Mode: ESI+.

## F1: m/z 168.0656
150.0551 100 C8H8NO2+
95.0604 72
168.0651 39 C8H10NO3+ precursor
138.0550 29 C7H8NO2+
96.0444 24 C5H6NO+
84.9598 20
126.0550 10 C6H8NO2+
124.0869 9
126.0219 8
98.0601 7 C5H8NO+
124.0394 7 C6H6NO2+
105.9630 7
152.0706 6
122.0590 6
102.9703 5
94.0652 4 C6H8N+
144.9973 4
151.0587 3
Assignment: The ion is C8H10NO3+. Possibly formed in the source. (p = 0.97). tR 0.3 min.

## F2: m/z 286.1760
70.0655 100 C4H8N+
215.1394 54 C10H19N2O3+
141.1024 26 C7H13N2O+
169.0973 19 C8H13N2O2+
187.1079 17 C8H15N2O3+
72.0811 15 C4H10N+
286.1760 13 C13H24N3O4+ precursor
84.0810 12 C5H10N+
86.0966 12
183.1496 9
169.1336 8
154.0613 7
112.0507 7
142.0864 6
116.0706 6 C5H10NO2+
208.0609 5
173.0922 5
129.1021 5 C6H13N2O+
130.0862 4 C6H12NO2+
250.0710 4
197.1281 3 C10H17N2O2+
153.0412 3
Assignment: Level 3: related to the [M+H]+ ion of alanylprolyllysine, CC(N)C(=O)N1CCCC1C(=O)NC(CCCCN)C(=O)O, with -CH3N (-29.0265 Da). That gives C13H23N3O4 ([M+H]+). The link is tentative. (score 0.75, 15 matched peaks). tR 0.5 min.

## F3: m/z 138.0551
138.0552 100 C7H8NO2+ precursor
94.0652 22 C6H8N+
95.0492 8 C6H7O+
128.9508 8
56.9653 7
120.0445 6 C7H6NO+
55.9349 5
110.0964 4
93.0699 3
114.9711 3
121.0647 3
93.0573 2
88.9686 2
65.0388 2 C5H5+
109.0648 2
121.0397 1
81.0701 1
67.0547 1 C5H7+
110.0600 1 C6H8NO+
115.9700 1
95.0731 1
105.0450 1
Assignment: The ion is C7H8NO2+. (p = 1.00). tR 0.6 min.

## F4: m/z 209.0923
209.0924 100 C10H13N2O3+ precursor
123.0553 40 C6H7N2O+
87.0442 22 C4H7O2+
120.0808 18 C8H10N+
162.0549 10 C9H8NO2+
84.0808 7 C5H10N+
186.9671 6
124.0761 5 C7H10NO+
203.9389 5
149.0596 5 C9H9O2+
175.1194 5
166.0857 4 C9H12NO2+
136.0755 3 C8H10NO+
84.9597 3
149.0970 2
163.0584 2
148.0187 2
70.0654 2 C4H8N+
121.1012 2 C9H13+
110.0715 2
192.1016 2
145.1013 2
Assignment: The ion is C10H13N2O3+. (p = 0.93). tR 0.7 min.
Structure candidates, most likely first: 0.30 4-(3-carbamoylpyridin-1-ium-1-yl)butanoic acid, NC(=O)c1ccc[n+](CCCC(=O)O)c1 as [M]+; 0.05 Allobarbital, C=CCC1(CC=C)C(=O)NC(=O)NC1=O as [M+H]+; 0.65 something else

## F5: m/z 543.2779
301.1501 100
70.0654 78 C4H8N+
212.1032 46 C9H14N3O3+
204.0984 25 C7H14N3O4+
86.0964 22 C5H12N+
187.0719 15
167.0817 13 C8H11N2O2+
284.1243 10 C12H18N3O5+
213.0884 6 C10H9N6+
215.1394 5 C10H19N2O3+
170.0453 5
184.1084 5 C8H14N3O2+
302.1549 5
243.1318 4
307.9684 3
84.0807 3
Assignment: Likely formula C23H38N6O9 ([M+H]+, ion C23H39N6O9+). (p = 0.90). tR 0.7 min.

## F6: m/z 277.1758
86.0966 100 C5H12N+
118.0865 82 C5H12NO2+
132.1022 57 C6H14NO2+
84.0808 44 C5H10N+
189.1227 43 C8H17N2O3+
60.0448 42 C2H6NO+
100.0757 42 C5H10NO+
145.0611 34 C5H9N2O3+
143.1181 33 C7H15N2O+
72.0812 27 C4H10N+
70.0656 24 C4H8N+
117.0658 21 C4H9N2O2+
214.1087 10 C10H16NO4+
130.0865 8 C6H12NO2+
84.0448 8 C4H6NO+
107.0491 8 C7H7O+
87.1000 7
253.8814 7
136.0754 7 C8H10NO+
247.0430 7
156.0777 6
144.0807 6 C10H10N+
Assignment: Likely formula C12H24N2O5 ([M+H]+, ion C12H25N2O5+). (p = 0.93). tR 0.8 min.

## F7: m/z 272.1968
100.0757 100 C5H10NO+
212.1759 60 C11H22N3O+
171.1494 31 C9H19N2O+
213.1601 26 C11H21N2O2+
230.1866 25 C11H24N3O2+
272.1970 20 C13H26N3O3+ precursor
114.0914 19 C6H12NO+
86.0965 11 C5H12N+
99.0918 10 C5H11N2+
70.0655 8 C4H8N+
84.0810 7 C5H10N+
72.0810 5 C4H10N+
129.1020 5 C6H13N2O+
72.0447 4
Assignment: The ion is C13H26N3O3+. (p = 1.00). tR 0.9 min.

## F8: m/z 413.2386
413.2402 100 C19H33N4O6+ precursor
86.0966 34 C5H12N+
70.0655 29 C4H8N+
84.0811 14 C5H10N+
110.0712 10 C5H8N3+
72.0810 10 C4H10N+
251.8791 8
130.0866 7 C6H12NO2+
72.0711 6
50.9151 5
Assignment: The ion is C19H33N4O6+. This ion alone may not settle the call. (p = 0.91). tR 1.0 min.
